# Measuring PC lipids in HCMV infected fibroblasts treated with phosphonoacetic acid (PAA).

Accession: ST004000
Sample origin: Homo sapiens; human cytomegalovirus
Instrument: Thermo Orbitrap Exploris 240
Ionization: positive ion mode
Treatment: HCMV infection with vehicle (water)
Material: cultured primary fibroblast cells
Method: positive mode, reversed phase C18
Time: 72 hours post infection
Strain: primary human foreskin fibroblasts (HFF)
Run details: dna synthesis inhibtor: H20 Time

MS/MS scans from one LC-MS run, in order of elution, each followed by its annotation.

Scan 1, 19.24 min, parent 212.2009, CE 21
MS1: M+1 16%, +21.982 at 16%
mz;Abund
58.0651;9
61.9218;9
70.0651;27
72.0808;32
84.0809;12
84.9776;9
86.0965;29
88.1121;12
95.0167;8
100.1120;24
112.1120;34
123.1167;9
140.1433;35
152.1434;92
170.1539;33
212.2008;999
The ion is C13H26NO+.
Peak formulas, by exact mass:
  m/z 58.0651 C3H8N+
  m/z 70.0651 C4H8N+
  m/z 72.0808 C4H10N+
  m/z 84.0809 C5H10N+
  m/z 86.0965 C5H12N+
  m/z 88.1121 C5H14N+
  m/z 100.1120 C6H14N+
  m/z 112.1120 C7H14N+
  m/z 123.1167 C9H15+ loss of C4H11NO
  m/z 140.1433 C9H18N+ loss of C4H8O
  m/z 152.1434 C10H18N+ loss of C3H8O
  m/z 170.1539 C10H20NO+ loss of C3H6
  m/z 212.2008 C13H26NO+ precursor

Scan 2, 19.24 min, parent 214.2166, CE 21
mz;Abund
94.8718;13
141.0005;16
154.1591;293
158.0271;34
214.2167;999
Ion C13H28NO+, likely [M+H]+ of C13H27NO; structure open.
Peak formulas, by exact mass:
  m/z 154.1591 C10H20N+ loss of C3H8O
  m/z 214.2167 C13H28NO+ precursor

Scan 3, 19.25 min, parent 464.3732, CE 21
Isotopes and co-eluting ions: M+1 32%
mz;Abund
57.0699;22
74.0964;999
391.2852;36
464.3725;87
Best ion formula, uncertain: C28H50NO4+.

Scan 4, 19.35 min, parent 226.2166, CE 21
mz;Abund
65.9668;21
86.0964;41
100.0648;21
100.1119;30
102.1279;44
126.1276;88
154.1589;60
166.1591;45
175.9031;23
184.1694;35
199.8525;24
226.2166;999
Best ion formula, uncertain: C14H28NO+.
Peak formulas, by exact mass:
  m/z 86.0964 C5H12N+
  m/z 100.1119 C6H14N+
  m/z 102.1279 C6H16N+
  m/z 126.1276 C8H16N+
  m/z 154.1589 C10H20N+ loss of C4H8O
  m/z 166.1591 C11H20N+ loss of C3H8O
  m/z 184.1694 C11H22NO+ loss of C3H6
  m/z 226.2166 C14H28NO+ precursor

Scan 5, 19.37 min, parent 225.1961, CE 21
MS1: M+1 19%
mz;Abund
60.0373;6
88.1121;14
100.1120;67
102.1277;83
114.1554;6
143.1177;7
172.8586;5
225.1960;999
Best structure, with high confidence: Dicyclohexylurea, O=C(NC1CCCCC1)NC1CCCCC1 (C13H24N2O, [M+H]+).
Peak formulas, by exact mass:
  m/z 88.1121 C5H14N+
  m/z 100.1120 C6H14N+ (*NC1CCCCC1)
  m/z 102.1277 C6H16N+
  m/z 143.1177 C7H15N2O+ (*NC(=O)NC1CCCCC1)
  m/z 225.1960 C13H25N2O+ precursor
Chance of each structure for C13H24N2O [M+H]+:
  Dicyclohexylurea, O=C(NC1CCCCC1)NC1CCCCC1: 92%
  something else: 8%

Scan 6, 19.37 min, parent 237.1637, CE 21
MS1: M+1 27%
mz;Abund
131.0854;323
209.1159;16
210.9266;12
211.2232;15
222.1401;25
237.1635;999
The ion is C18H21+.
Peak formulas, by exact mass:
  m/z 131.0854 C10H11+
  m/z 237.1635 C18H21+ precursor

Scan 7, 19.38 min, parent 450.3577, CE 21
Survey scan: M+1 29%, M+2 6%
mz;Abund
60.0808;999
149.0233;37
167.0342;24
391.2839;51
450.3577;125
The ion is C27H48NO4+.
Peak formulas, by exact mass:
  m/z 60.0808 C3H10N+
  m/z 391.2839 C24H39O4+ loss of C3H9N
  m/z 450.3577 C27H48NO4+ precursor

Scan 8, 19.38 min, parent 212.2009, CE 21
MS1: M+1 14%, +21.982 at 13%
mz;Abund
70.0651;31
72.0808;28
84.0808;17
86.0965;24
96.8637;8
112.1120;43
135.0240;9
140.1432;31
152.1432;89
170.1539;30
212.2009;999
The ion is C13H26NO+.
Peak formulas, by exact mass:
  m/z 70.0651 C4H8N+
  m/z 72.0808 C4H10N+
  m/z 84.0808 C5H10N+
  m/z 86.0965 C5H12N+
  m/z 112.1120 C7H14N+
  m/z 140.1432 C9H18N+ loss of C4H8O
  m/z 152.1432 C10H18N+ loss of C3H8O
  m/z 170.1539 C10H20NO+ loss of C3H6
  m/z 212.2009 C13H26NO+ precursor
